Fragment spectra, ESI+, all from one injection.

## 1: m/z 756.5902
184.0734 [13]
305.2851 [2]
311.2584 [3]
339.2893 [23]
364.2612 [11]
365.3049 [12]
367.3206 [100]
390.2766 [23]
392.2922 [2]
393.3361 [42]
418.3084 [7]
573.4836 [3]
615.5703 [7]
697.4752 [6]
Fragment formulas: 393.3361 C25H45O3+, 390.2766 C20H41NO4P+, 367.3206 C23H43O3+, 339.2893 C21H39O3+. The ion is C43H83NO7P+. Class: Glycerophospholipids. Retention 498 s. Collision energy 23.

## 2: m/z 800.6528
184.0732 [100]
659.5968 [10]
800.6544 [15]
Peaks explained: 659.5968 C43H79O4+, 184.0732 C5H15NO4P+. ether phosphatidylcholine; PC O-38:2; C46H90NO7P; [M+H]+. Retention 518 s. Collision energy 23.

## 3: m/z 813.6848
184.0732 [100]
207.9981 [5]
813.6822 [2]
Ion C47H94N2O6P+, likely [M+H]+ of C47H93N2O6P; structure open. Class: Sphingolipids. Retention 531 s. Collision energy 23.

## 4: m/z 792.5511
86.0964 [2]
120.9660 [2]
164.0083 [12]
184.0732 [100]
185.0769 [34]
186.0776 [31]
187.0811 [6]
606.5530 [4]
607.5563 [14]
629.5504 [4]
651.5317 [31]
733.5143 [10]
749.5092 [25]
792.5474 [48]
The ion is C43H80NNaO8P+. Class: Glycerophospholipids. Another ion of the same compound would help confirm this. Retention 480 s. Collision energy 23.

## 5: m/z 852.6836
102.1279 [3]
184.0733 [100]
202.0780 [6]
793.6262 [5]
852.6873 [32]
[M+H]+ of PC O-42:4, C50H94NO7P (rule-based lipid annotation). Retention 550 s. Collision energy 23.

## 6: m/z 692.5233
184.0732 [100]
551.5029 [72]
The ion is C37H75NO8P+. Class: Glycerophospholipids. Retention 441 s. Collision energy 23.

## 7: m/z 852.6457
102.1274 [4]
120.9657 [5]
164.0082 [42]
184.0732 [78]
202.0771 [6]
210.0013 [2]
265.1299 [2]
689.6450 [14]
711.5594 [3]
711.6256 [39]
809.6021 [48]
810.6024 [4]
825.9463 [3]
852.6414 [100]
The ion is C47H92NNaO8P+. Class: Glycerophospholipids. Retention 555 s. Collision energy 23.

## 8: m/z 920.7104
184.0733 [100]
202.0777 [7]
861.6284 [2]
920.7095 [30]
phosphatidylcholine; PC 46:5; C54H98NO8P; [M+H]+. Retention 553 s. Collision energy 23.

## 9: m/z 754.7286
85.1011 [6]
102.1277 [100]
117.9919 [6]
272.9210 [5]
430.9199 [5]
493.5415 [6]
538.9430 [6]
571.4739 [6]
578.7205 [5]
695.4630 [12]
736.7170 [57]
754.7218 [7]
Fragments: 736.7170 C47H94NO4+, 102.1277 C6H16N+, 85.1011 C6H13+. Ion C47H96NO5+, likely [M+H]+ of C47H95NO5; structure open. Class: Sphingolipids. Retention 593 s. Collision energy 23.

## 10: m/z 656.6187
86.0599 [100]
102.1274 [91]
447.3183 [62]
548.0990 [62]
The ion is C40H82NO5+. Retention 510 s. Collision energy 23.

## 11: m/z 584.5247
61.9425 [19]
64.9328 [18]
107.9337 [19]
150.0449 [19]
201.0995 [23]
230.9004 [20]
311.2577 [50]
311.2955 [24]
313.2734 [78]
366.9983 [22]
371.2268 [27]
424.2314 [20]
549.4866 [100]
Fragment formulas: 549.4866 C35H65O4+, 313.2734 C19H37O3+. The ion is C35H70NO5+. Class: Glycerolipids. Retention 485 s. Collision energy 23.

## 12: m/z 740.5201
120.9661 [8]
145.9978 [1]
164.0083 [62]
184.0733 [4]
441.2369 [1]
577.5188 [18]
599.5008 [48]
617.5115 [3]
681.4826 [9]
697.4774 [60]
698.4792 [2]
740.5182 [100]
The ion is C39H76NNaO8P+. Another ion of the same compound would help confirm this. Retention 447 s. Collision energy 23.

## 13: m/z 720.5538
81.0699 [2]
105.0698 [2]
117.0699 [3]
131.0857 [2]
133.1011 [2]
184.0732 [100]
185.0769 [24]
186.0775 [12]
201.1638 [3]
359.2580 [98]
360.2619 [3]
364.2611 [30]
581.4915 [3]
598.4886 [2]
Lipid: PC 31:0 (C39H78NO8P, [M+H]+). Retention 430 s. Collision energy 23.

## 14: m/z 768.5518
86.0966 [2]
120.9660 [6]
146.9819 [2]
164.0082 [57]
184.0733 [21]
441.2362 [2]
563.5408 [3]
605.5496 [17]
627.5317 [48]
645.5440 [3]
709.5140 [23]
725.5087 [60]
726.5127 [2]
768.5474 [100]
The ion is C41H80NNaO8P+. Class: Glycerophospholipids. Retention 479 s. Collision energy 23.

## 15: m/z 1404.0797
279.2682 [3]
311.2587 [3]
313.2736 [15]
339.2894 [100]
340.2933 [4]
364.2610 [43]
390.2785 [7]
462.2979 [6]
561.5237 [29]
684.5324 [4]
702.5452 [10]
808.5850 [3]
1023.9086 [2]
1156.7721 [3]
Lipid PE O-34:2 (C39H76NO7P, [2M+H]+); chains and positions are not fixed. Another ion of the same compound would help confirm this. Retention 467 s. Collision energy 23.

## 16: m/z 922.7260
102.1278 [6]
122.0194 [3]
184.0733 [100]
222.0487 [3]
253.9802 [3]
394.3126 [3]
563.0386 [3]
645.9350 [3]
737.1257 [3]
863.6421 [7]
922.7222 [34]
Fragments are those of a phosphatidylcholine. Mass fits PC 46:4, C54H100NO8P, as [M+H]+. Retention 579 s. Collision energy 23.

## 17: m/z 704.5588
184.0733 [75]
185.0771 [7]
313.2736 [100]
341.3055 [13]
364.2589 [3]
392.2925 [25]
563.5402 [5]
Assigned ions: 563.5402 C37H71O3+, 392.2925 C20H43NO4P+, 341.3055 C21H41O3+, 313.2736 C19H37O3+, 184.0733 C5H15NO4P+. ether phosphatidylcholine; PC O-31:1; C39H78NO7P; [M+H]+. Only the total of carbons and double bonds is known. Retention 489 s. Collision energy 23.

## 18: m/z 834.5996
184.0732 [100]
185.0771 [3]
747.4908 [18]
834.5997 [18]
[M+H]+ of PC 40:6, C48H84NO8P (rule-based lipid annotation). Retention 440 s. Collision energy 23.

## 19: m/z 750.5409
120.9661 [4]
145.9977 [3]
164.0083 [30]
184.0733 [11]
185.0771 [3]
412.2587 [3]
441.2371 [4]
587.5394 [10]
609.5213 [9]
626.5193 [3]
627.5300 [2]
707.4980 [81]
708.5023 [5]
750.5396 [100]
The ion is C41H78NNaO7P+. Class: Glycerophospholipids. Another ion of the same compound would help confirm this. Retention 471 s. Collision energy 23.

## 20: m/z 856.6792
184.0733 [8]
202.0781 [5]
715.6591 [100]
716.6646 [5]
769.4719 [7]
Main product ions: 715.6591 C47H87O4+, 184.0733 C5H15NO4P+. The ion is C49H95NO8P+. Class: Glycerophospholipids. Retention 557 s. Collision energy 23.

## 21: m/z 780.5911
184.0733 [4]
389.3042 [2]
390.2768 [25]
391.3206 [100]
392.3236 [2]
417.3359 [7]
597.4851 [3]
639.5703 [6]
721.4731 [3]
Ion C45H83NO7P+, likely [M+H]+ of C45H82NO7P; structure open. Class: Glycerophospholipids. Retention 490 s. Collision energy 23.

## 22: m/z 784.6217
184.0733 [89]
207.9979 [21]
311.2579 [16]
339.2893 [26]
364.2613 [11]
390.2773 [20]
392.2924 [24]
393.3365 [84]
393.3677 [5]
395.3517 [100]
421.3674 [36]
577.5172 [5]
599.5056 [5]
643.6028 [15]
Peaks explained: 395.3517 C25H47O3+, 184.0733 C5H15NO4P+. The ion is C45H87NO7P+. Retention 526 s. Collision energy 23.

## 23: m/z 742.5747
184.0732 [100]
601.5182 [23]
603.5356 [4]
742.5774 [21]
Peaks explained: 601.5182 C39H69O4+, 184.0732 C5H15NO4P+. Lipid: PC O-34:3 (C42H80NO7P, [M+H]+). Sum composition; the individual chains are not resolved. Retention 454 s. Collision energy 23.

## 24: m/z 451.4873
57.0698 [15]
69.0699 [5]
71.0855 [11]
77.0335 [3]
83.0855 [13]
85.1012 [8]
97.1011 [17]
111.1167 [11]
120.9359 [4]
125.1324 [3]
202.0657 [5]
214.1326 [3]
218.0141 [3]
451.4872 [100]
Ion C31H63O+, likely [M+H]+ of C31H62O; structure open. Retention 597 s. Collision energy 23.
Ranked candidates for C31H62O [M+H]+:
- hentriacontan-6-one, CCCCCCCCCCCCCCCCCCCCCCCCCC(=O)CCCCC 6%
- hentriacontan-8-one, CCCCCCCCCCCCCCCCCCCCCCCC(=O)CCCCCCC 5%
- not listed 89%

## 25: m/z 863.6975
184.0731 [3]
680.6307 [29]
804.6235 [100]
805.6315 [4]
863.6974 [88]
Main product ions: 804.6235 C46H88NNaO6P+, 680.6307 C44H83NNaO2+. Ion C49H97N2NaO6P+, likely [M+Na]+ of C49H97N2O6P; structure open. Class: Sphingolipids. Retention 527 s. Collision energy 23.

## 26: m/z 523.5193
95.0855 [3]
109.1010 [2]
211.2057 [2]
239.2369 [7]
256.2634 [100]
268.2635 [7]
The ion is C33H67N2O2+. Class: Fatty Acyls. Retention 480 s. Collision energy 23.

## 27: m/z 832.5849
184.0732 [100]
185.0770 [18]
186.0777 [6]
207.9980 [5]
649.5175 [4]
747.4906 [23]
phosphatidylcholine; PC 40:7; C48H82NO8P; [M+H]+. Retention 433 s. Collision energy 23.

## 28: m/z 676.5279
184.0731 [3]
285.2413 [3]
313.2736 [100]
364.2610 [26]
Main product ions: 364.2610 C18H39NO4P+, 313.2736 C19H37O3+. Ion C37H75NO7P+, likely [M+H]+ of C37H74NO7P; structure open. Class: Glycerophospholipids. Retention 460 s. Collision energy 23.

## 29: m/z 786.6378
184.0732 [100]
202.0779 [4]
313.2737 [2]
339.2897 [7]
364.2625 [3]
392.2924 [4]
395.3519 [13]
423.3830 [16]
Fragment formulas: 423.3830 C27H51O3+, 395.3519 C25H47O3+, 184.0732 C5H15NO4P+. The ion is C45H89NO7P+. Class: Glycerophospholipids. Retention 547 s. Collision energy 23.

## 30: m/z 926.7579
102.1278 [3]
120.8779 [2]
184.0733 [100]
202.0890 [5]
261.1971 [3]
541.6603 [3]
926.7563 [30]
PC 46:2, C54H104NO8P, [M+H]+; phosphatidylcholine by its class-specific fragments. Retention 604 s. Collision energy 23.

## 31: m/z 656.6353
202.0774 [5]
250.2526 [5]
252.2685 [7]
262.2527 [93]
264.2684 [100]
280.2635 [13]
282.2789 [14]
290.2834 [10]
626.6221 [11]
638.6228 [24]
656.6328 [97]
Fragment formulas: 638.6228 C44H80NO+, 626.6221 C43H80NO+, 282.2789 C18H36NO+, 280.2635 C18H34NO+, 264.2684 C18H34N+, 262.2527 C18H32N+. The ion is C44H82NO2+. Retention 544 s. Collision energy 23.

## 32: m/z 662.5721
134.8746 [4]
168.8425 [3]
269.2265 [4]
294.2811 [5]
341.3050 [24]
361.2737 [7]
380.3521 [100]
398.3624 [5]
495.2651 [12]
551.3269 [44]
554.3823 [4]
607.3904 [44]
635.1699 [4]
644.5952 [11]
The ion is C41H76NO5+. Class: Glycerolipids. Retention 524 s. Collision energy 23.

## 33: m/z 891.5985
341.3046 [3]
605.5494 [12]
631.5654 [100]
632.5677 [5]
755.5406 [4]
Ion C47H88O13P+, likely [M+H]+ of C47H87O13P; structure open. Class: Glycerophospholipids. Retention 432 s. Collision energy 23.

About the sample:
Sample origin: Homo sapiens
Instrument: Thermo Orbitrap Exploris 240
Study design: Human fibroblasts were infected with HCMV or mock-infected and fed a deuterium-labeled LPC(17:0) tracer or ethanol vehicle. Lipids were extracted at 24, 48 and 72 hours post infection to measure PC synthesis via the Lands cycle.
Material: cultured fibroblast cells
Time: 48 hours post infection
Treatment: mock infection
Strain: HFF-hTERT fibroblasts
Run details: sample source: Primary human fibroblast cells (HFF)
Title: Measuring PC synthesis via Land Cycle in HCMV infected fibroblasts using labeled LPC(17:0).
